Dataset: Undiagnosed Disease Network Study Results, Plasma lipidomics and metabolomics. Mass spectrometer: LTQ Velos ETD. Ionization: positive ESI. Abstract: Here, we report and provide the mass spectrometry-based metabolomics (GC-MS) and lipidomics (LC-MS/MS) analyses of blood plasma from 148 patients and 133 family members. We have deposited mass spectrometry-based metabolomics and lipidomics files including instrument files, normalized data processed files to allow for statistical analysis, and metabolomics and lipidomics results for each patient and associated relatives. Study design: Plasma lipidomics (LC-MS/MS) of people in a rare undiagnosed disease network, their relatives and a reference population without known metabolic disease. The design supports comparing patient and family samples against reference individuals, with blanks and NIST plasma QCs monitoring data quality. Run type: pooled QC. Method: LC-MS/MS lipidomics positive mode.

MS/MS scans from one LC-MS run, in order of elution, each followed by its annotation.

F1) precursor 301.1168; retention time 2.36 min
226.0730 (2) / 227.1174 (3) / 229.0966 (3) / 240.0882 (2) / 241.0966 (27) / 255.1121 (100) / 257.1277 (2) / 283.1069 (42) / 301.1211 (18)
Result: C16H17N2O4+; most likely C16H16N2O4 as [M+H]+. No structure assigned.
Peak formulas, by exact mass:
241.0966 = C14H13N2O2+ (loss of C2H4O2)
255.1121 = C15H15N2O2+ (loss of CH2O2)
283.1069 = C16H15N2O3+ (loss of H2O)
Ranked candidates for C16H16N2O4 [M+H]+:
C=CC1=C(C)C(=CC2=C(C)C(=CCC(=O)O)C(=O)N2)NC1=O (in silico) 5%
C=CC1=C(C)C(=O)NC1=CC1=C(C)C(=CCC(=O)O)C(=O)N1 (in silico) 5%
none of these 90%

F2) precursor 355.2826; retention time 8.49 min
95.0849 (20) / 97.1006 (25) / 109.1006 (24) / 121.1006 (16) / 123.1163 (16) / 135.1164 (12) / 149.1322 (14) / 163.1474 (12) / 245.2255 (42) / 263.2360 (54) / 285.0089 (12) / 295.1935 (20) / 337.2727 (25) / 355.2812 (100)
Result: Tentative: MG 18:2 (C21H38O4, [M+H]+).
Peak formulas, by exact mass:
95.0849 = C7H11+
97.1006 = C7H13+
109.1006 = C8H13+
121.1006 = C9H13+
123.1163 = C9H15+
135.1164 = C10H15+
149.1322 = C11H17+
163.1474 = C12H19+ (loss of C9H20O4)
245.2255 = C18H29+ (loss of C3H10O4)
263.2360 = C18H31O+ (loss of C3H8O3)
337.2727 = C21H37O3+ (loss of H2O)
355.2812 = C21H39O4+ precursor

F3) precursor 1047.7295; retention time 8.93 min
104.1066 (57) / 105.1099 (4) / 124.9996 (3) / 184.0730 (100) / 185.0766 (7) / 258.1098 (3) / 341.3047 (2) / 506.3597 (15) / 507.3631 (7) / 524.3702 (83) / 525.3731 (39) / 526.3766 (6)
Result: The ion is C52H109N2O14P2+.
Peak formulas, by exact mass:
104.1066 = C5H14NO+
184.0730 = C5H15NO4P+

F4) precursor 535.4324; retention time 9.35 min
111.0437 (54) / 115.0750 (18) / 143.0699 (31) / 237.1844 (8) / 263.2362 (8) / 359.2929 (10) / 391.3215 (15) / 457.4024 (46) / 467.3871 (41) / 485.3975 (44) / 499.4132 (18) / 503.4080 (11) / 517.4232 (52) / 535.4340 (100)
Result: Best ion formula, uncertain: C33H59O5+.
Peak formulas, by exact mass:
111.0437 = C6H7O2+
115.0750 = C6H11O2+
143.0699 = C7H11O3+
237.1844 = C15H25O2+
263.2362 = C18H31O+
359.2929 = C24H39O2+ (loss of C9H20O3)
457.4024 = C31H53O2+ (loss of C2H6O3)
467.3871 = C32H51O2+ (loss of CH8O3)
485.3975 = C32H53O3+ (loss of CH6O2)
499.4132 = C33H55O3+ (loss of 2 H2O)
503.4080 = C32H55O4+ (loss of CH4O)
517.4232 = C33H57O4+ (loss of H2O)
535.4340 = C33H59O5+ precursor

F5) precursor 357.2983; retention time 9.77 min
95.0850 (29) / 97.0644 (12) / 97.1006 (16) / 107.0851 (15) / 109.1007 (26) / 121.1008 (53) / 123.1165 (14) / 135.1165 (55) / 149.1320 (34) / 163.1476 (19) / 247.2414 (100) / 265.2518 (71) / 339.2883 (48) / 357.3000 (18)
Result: [M+H]+ of MG 18:1, C21H40O4; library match, given at the level the spectrum supports. Class: monoacylglycerol.
Peak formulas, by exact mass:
95.0850 = C7H11+
97.0644 = C6H9O+
97.1006 = C7H13+
107.0851 = C8H11+
109.1007 = C8H13+
121.1008 = C9H13+
123.1165 = C9H15+
135.1165 = C10H15+
149.1320 = C11H17+
163.1476 = C12H19+ (loss of C9H22O4)
247.2414 = C18H31+ (loss of C3H10O4)
265.2518 = C18H33O+ (loss of C3H8O3)
339.2883 = C21H39O3+ (loss of H2O)
357.3000 = C21H41O4+ precursor

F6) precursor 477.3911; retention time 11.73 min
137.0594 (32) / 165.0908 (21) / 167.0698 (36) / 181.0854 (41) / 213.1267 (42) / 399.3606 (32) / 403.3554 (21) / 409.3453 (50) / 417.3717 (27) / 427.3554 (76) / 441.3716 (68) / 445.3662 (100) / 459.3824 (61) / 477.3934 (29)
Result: The ion is C30H53O4+.
Peak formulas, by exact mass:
137.0594 = C8H9O2+
165.0908 = C10H13O2+
167.0698 = C9H11O3+
181.0854 = C10H13O3+
213.1267 = C15H17O+
399.3606 = C28H47O+ (loss of C2H6O3)
403.3554 = C27H47O2+ (loss of C3H6O2)
409.3453 = C29H45O+ (loss of CH8O3)
417.3717 = C28H49O2+ (loss of C2H4O2)
427.3554 = C29H47O2+ (loss of CH6O2)
441.3716 = C30H49O2+ (loss of 2 H2O)
445.3662 = C29H49O3+ (loss of CH4O)
459.3824 = C30H51O3+ (loss of H2O)
477.3934 = C30H53O4+ precursor

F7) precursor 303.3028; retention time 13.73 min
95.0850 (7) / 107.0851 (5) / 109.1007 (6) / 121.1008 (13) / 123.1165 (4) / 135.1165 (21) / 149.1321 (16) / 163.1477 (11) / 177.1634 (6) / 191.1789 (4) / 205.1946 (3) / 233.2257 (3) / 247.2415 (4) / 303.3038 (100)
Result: The ion is C22H39+. Possibly formed in the source.
Peak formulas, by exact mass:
95.0850 = C7H11+
107.0851 = C8H11+ (loss of C14H28)
109.1007 = C8H13+ (loss of C14H26)
121.1008 = C9H13+ (loss of C13H26)
123.1165 = C9H15+ (loss of C13H24)
135.1165 = C10H15+ (loss of C12H24)
149.1321 = C11H17+ (loss of C11H22)
163.1477 = C12H19+ (loss of C10H20)
177.1634 = C13H21+ (loss of C9H18)
191.1789 = C14H23+ (loss of C8H16)
205.1946 = C15H25+ (loss of C7H14)
233.2257 = C17H29+ (loss of C5H10)
247.2415 = C18H31+ (loss of C4H8)
303.3038 = C22H39+ precursor

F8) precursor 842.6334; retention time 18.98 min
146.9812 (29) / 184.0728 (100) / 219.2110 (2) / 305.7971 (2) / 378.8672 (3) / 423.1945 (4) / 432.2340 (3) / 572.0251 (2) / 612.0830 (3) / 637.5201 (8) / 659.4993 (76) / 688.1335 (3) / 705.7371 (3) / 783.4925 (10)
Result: Not annotated.

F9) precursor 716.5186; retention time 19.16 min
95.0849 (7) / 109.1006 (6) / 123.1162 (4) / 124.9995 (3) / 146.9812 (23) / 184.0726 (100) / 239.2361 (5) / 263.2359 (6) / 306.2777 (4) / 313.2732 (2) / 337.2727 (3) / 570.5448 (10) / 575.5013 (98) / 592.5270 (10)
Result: The ion is C39H75NO8P+. Class: Glycerophospholipids.
Peak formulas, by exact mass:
95.0849 = C7H11+
109.1006 = C8H13+
184.0726 = C5H15NO4P+
239.2361 = C16H31O+
263.2359 = C18H31O+
306.2777 = C20H36NO+
570.5448 = C35H72NO4+ (loss of C4H3O4P)
575.5013 = C37H67O4+ (loss of C2H8NO4P)
592.5270 = C37H70NO4+ (loss of C2H5O4P)

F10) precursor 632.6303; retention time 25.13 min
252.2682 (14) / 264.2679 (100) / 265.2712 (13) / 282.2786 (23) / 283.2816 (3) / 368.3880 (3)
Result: The ion is C42H82NO2+. Class: Sphingolipids.
Peak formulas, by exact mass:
252.2682 = C17H34N+
264.2679 = C18H34N+
282.2786 = C18H36NO+

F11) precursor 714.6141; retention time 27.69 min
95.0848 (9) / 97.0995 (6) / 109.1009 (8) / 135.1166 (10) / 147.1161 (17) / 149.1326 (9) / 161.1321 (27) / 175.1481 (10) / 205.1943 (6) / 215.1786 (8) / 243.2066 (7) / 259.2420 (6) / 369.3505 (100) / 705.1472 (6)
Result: CE 22:6, C49H76O2, [M+NH4]+; cholesteryl ester by its class-specific fragments. Double-bond position and branching are not determined.
Peak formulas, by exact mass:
95.0848 = C7H11+
109.1009 = C8H13+
135.1166 = C10H15+
147.1161 = C11H15+
149.1326 = C11H17+
161.1321 = C12H17+
175.1481 = C13H19+
205.1943 = C15H25+
215.1786 = C16H23+
259.2420 = C19H31+
369.3505 = C27H45+

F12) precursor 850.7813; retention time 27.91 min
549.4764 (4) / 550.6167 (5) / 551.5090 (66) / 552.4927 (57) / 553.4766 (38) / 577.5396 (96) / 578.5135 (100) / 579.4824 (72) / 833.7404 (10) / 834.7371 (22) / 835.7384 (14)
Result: The ion is C53H104NO6+.
Peak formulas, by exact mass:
578.5135 = C36H68NO4+
579.4824 = C35H65NO5+•

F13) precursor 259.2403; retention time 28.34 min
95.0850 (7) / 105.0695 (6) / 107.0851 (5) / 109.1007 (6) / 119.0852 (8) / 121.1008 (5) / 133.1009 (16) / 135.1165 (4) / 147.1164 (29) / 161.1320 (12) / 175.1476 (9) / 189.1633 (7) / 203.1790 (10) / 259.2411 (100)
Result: The ion is C19H31+.
Peak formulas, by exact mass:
95.0850 = C7H11+ (loss of C12H20)
105.0695 = C8H9+ (loss of C11H22)
107.0851 = C8H11+ (loss of C11H20)
109.1007 = C8H13+ (loss of C11H18)
119.0852 = C9H11+ (loss of C10H20)
121.1008 = C9H13+ (loss of C10H18)
133.1009 = C10H13+ (loss of C9H18)
135.1165 = C10H15+ (loss of C9H16)
147.1164 = C11H15+ (loss of C8H16)
161.1320 = C12H17+ (loss of C7H14)
175.1476 = C13H19+ (loss of C6H12)
189.1633 = C14H21+ (loss of C5H10)
203.1790 = C15H23+ (loss of C4H8)
259.2411 = C19H31+ precursor
